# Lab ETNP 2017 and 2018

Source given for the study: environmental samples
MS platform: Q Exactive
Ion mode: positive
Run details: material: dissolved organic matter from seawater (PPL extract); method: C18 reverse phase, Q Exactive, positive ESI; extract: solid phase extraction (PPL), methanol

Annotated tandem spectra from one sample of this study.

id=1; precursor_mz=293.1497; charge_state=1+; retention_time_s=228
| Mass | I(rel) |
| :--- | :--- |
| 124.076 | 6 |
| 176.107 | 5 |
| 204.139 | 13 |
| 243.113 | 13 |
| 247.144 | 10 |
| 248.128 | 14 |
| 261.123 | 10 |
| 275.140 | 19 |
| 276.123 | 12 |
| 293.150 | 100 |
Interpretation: C15H21N2O4+; most likely C15H20N2O4 as [M+H]+. No structure assigned.
Peak formulas, by exact mass: 293.150: C15H21N2O4+ precursor | 276.123: C15H18NO4+ | 275.140: C15H19N2O3+ | 261.123: C14H17N2O3+ | 248.128: C14H18NO3+ | 247.144: C14H19N2O2+ | 243.113: C14H15N2O2+ | 204.139: C13H18NO+ | 176.107: C11H14NO+ | 124.076: C7H10NO+
Chance of each structure for C15H20N2O4 [M+H]+: Bripiodionen, CC(C)C1OC(=C2C(=O)C(CC(N)=O)N=C2O)C=CC1C (0.05) | Epiderstatin, CC1CC(C)C(O)=NC1=CC(=O)CC1CC(=O)N=C(O)C1 (0.05) | none of these (0.90)

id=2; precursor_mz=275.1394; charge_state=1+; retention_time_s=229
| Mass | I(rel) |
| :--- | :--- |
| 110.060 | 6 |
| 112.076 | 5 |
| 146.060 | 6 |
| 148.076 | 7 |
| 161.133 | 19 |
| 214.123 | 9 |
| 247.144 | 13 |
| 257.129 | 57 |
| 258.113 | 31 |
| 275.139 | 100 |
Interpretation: The ion is C15H19N2O3+.
Peak formulas, by exact mass: 275.139: C15H19N2O3+ precursor | 258.113: C15H16NO3+ | 257.129: C15H17N2O2+ | 247.144: C14H19N2O2+ | 214.123: C14H16NO+ | 161.133: C12H17+ | 148.076: C9H10NO+ | 146.060: C9H8NO+ | 112.076: C6H10NO+ | 110.060: C6H8NO+

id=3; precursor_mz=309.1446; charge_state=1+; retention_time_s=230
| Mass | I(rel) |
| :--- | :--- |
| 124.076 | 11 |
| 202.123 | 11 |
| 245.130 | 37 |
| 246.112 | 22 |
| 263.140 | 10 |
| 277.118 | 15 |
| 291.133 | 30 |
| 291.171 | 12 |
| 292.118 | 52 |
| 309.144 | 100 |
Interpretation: The ion is C15H21N2O5+.
Peak formulas, by exact mass: 309.144: C15H21N2O5+ precursor | 292.118: C15H18NO5+ | 277.118: C14H17N2O4+ | 263.140: C14H19N2O3+ | 246.112: C14H16NO3+ | 202.123: C13H16NO+ | 124.076: C7H10NO+

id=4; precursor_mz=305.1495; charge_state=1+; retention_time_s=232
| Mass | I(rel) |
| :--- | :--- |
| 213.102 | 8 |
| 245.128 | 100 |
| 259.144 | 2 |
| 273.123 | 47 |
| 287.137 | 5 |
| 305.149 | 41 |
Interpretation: The ion is C16H21N2O4+.
Peak formulas, by exact mass: 305.149: C16H21N2O4+ precursor | 273.123: C15H17N2O3+ | 245.128: C14H17N2O2+ | 213.102: C13H13N2O+

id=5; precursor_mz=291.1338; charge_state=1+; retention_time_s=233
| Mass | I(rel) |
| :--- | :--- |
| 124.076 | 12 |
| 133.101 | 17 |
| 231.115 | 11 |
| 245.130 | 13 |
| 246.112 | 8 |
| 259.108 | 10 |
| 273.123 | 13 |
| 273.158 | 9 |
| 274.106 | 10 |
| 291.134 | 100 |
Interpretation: The ion is C15H19N2O4+.
Peak formulas, by exact mass: 291.134: C15H19N2O4+ precursor | 273.123: C15H17N2O3+ | 259.108: C14H15N2O3+ | 246.112: C14H16NO3+ | 133.101: C10H13+ | 124.076: C7H10NO+

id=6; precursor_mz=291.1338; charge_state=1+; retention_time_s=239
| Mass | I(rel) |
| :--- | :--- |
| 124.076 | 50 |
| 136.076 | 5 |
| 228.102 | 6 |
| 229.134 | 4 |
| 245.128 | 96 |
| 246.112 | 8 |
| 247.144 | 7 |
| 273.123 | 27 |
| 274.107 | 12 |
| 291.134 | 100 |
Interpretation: The ion is C15H19N2O4+.
Peak formulas, by exact mass: 291.134: C15H19N2O4+ precursor | 274.107: C15H16NO4+ | 273.123: C15H17N2O3+ | 247.144: C14H19N2O2+ | 246.112: C14H16NO3+ | 245.128: C14H17N2O2+ | 229.134: C14H17N2O+ | 228.102: C14H14NO2+ | 136.076: C8H10NO+ | 124.076: C7H10NO+

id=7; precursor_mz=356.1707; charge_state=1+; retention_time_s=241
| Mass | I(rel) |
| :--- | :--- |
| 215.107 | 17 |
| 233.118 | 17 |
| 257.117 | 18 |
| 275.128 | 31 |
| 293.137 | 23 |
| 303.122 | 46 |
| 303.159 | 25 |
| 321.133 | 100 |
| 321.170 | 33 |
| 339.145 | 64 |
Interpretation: C17H26NO7+; most likely C17H22O7 as [M+NH4]+. No structure assigned.
Peak formulas, by exact mass: 339.145: C17H23O7+ | 321.133: C17H21O6+ | 303.122: C17H19O5+ | 275.128: C16H19O4+ | 257.117: C16H17O3+ | 233.118: C14H17O3+ | 215.107: C14H15O2+

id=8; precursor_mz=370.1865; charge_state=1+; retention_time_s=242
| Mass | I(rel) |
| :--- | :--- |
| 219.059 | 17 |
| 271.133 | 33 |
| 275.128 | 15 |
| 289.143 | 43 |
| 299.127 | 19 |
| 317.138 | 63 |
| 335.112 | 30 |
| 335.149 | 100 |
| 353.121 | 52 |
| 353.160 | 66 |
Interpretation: The ion is C18H28NO7+.
Peak formulas, by exact mass: 353.160: C18H25O7+ | 335.149: C18H23O6+ | 317.138: C18H21O5+ | 299.127: C18H19O4+ | 289.143: C17H21O4+ | 275.128: C16H19O4+ | 271.133: C17H19O3+

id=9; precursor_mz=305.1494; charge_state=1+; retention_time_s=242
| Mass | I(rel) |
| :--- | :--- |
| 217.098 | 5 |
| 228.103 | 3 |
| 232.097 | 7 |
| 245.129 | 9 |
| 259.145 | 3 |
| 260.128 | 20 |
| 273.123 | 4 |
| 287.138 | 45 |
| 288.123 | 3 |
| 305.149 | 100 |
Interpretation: C16H21N2O4+; most likely C16H20N2O4 as [M+H]+. No structure assigned.
Peak formulas, by exact mass: 305.149: C16H21N2O4+ precursor | 288.123: C16H18NO4+ | 287.138: C16H19N2O3+ | 273.123: C15H17N2O3+ | 260.128: C15H18NO3+ | 245.129: C14H17N2O2+ | 232.097: C13H14NO3+ | 228.103: C14H14NO2+ | 217.098: C12H13N2O2+

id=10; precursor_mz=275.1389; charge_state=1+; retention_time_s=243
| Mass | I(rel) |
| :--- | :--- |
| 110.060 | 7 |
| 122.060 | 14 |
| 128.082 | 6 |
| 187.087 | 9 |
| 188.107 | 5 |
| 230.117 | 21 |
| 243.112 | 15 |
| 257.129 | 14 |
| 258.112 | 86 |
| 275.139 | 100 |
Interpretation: The ion is C15H19N2O3+.
Peak formulas, by exact mass: 275.139: C15H19N2O3+ precursor | 258.112: C15H16NO3+ | 257.129: C15H17N2O2+ | 243.112: C14H15N2O2+ | 230.117: C14H16NO2+ | 188.107: C12H14NO+ | 187.087: C11H11N2O+ | 122.060: C7H8NO+ | 110.060: C6H8NO+

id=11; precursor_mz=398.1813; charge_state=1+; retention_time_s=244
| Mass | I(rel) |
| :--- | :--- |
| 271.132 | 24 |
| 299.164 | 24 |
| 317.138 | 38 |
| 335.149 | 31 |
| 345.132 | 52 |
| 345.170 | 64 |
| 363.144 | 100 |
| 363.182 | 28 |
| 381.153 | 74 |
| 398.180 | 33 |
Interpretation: C19H28NO8+; most likely C19H24O8 as [M+NH4]+. No structure assigned.
Peak formulas, by exact mass: 398.180: C19H28NO8+ precursor | 381.153: C19H25O8+ | 363.144: C19H23O7+ | 345.132: C19H21O6+ | 335.149: C18H23O6+ | 317.138: C18H21O5+ | 271.132: C17H19O3+

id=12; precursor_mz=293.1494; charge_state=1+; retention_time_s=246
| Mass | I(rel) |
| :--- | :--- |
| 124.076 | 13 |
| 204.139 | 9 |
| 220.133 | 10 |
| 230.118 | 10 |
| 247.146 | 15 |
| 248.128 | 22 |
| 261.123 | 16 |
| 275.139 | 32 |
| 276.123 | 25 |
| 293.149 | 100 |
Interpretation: The ion is C15H21N2O4+.
Peak formulas, by exact mass: 293.149: C15H21N2O4+ precursor | 276.123: C15H18NO4+ | 275.139: C15H19N2O3+ | 261.123: C14H17N2O3+ | 248.128: C14H18NO3+ | 230.118: C14H16NO2+ | 220.133: C13H18NO2+ | 204.139: C13H18NO+ | 124.076: C7H10NO+
Chance of each structure for C15H20N2O4 [M+H]+: Bripiodionen, CC(C)C1OC(=C2C(=O)C(CC(N)=O)N=C2O)C=CC1C (0.08) | Epiderstatin, CC1CC(C)C(O)=NC1=CC(=O)CC1CC(=O)N=C(O)C1 (0.04) | none of these (0.88)

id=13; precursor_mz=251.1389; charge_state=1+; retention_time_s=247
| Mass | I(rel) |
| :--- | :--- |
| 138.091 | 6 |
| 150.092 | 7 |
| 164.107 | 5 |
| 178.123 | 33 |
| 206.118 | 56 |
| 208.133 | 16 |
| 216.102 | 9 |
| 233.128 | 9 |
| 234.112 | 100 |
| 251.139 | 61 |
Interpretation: C13H19N2O3+; most likely C13H18N2O3 as [M+H]+. No structure assigned.
Peak formulas, by exact mass: 251.139: C13H19N2O3+ precursor | 234.112: C13H16NO3+ | 233.128: C13H17N2O2+ | 216.102: C13H14NO2+ | 208.133: C12H18NO2+ | 206.118: C12H16NO2+ | 178.123: C11H16NO+ | 164.107: C10H14NO+ | 150.092: C9H12NO+ | 138.091: C8H12NO+

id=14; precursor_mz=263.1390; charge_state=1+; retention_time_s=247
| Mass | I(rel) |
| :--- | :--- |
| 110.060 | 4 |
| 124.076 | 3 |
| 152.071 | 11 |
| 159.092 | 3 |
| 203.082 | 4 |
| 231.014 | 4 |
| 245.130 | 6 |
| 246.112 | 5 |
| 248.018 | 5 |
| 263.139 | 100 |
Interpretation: The ion is C14H19N2O3+.
Peak formulas, by exact mass: 263.139: C14H19N2O3+ precursor | 246.112: C14H16NO3+ | 203.082: C11H11N2O2+ | 159.092: C10H11N2+ | 152.071: C8H10NO2+ | 124.076: C7H10NO+ | 110.060: C6H8NO+

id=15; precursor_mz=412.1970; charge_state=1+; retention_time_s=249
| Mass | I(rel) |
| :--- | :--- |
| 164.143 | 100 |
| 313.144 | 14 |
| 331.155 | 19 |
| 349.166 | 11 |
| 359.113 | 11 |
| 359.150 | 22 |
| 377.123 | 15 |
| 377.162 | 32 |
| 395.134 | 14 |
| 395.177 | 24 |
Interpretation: The ion is C20H30NO8+.
Peak formulas, by exact mass: 359.150: C20H23O6+ | 331.155: C19H23O5+ | 313.144: C19H21O4+ | 164.143: C11H18N+

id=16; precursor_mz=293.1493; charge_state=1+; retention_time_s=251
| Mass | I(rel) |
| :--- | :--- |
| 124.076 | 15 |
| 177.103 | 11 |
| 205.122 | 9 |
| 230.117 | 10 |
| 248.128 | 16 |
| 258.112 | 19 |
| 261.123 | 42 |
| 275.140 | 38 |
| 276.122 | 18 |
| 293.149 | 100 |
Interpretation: The ion is C15H21N2O4+.
Peak formulas, by exact mass: 293.149: C15H21N2O4+ precursor | 276.122: C15H18NO4+ | 275.140: C15H19N2O3+ | 261.123: C14H17N2O3+ | 258.112: C15H16NO3+ | 248.128: C14H18NO3+ | 230.117: C14H16NO2+ | 205.122: C13H17O2+ | 177.103: C10H13N2O+ | 124.076: C7H10NO+

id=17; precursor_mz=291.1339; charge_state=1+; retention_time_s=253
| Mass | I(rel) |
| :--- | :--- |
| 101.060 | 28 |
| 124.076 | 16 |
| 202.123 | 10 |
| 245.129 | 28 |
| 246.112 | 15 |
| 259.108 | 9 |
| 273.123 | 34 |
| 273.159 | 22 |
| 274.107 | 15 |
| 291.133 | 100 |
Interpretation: The ion is C15H19N2O4+.
Peak formulas, by exact mass: 291.133: C15H19N2O4+ precursor | 274.107: C15H16NO4+ | 273.123: C15H17N2O3+ | 259.108: C14H15N2O3+ | 246.112: C14H16NO3+ | 245.129: C14H17N2O2+ | 202.123: C13H16NO+ | 124.076: C7H10NO+ | 101.060: C5H9O2+

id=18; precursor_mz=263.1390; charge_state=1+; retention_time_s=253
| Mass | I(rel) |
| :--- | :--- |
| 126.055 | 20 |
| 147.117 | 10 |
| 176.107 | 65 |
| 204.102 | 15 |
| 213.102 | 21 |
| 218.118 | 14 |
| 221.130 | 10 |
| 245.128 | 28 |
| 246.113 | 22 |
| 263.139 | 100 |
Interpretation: The ion is C14H19N2O3+.
Peak formulas, by exact mass: 263.139: C14H19N2O3+ precursor | 246.113: C14H16NO3+ | 245.128: C14H17N2O2+ | 218.118: C13H16NO2+ | 213.102: C13H13N2O+ | 204.102: C12H14NO2+ | 176.107: C11H14NO+ | 147.117: C11H15+ | 126.055: C6H8NO2+

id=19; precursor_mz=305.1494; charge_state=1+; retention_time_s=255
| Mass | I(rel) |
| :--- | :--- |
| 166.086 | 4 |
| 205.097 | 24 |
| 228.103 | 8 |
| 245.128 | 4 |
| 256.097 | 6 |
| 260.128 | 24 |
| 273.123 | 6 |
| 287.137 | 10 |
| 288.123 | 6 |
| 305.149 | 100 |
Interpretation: The ion is C16H21N2O4+.
Peak formulas, by exact mass: 305.149: C16H21N2O4+ precursor | 288.123: C16H18NO4+ | 273.123: C15H17N2O3+ | 260.128: C15H18NO3+ | 256.097: C15H14NO3+ | 245.128: C14H17N2O2+ | 228.103: C14H14NO2+ | 205.097: C11H13N2O2+ | 166.086: C9H12NO2+

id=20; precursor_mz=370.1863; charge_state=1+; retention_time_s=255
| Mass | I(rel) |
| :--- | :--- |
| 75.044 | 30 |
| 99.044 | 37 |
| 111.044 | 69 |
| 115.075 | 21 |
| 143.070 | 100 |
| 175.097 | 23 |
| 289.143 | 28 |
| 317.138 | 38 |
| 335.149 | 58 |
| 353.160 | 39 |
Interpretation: C18H28NO7+; most likely C18H24O7 as [M+NH4]+. No structure assigned.
Peak formulas, by exact mass: 353.160: C18H25O7+ | 335.149: C18H23O6+ | 317.138: C18H21O5+ | 289.143: C17H21O4+ | 175.097: C8H15O4+ | 143.070: C7H11O3+ | 115.075: C6H11O2+ | 111.044: C6H7O2+ | 99.044: C5H7O2+ | 75.044: C3H7O2+
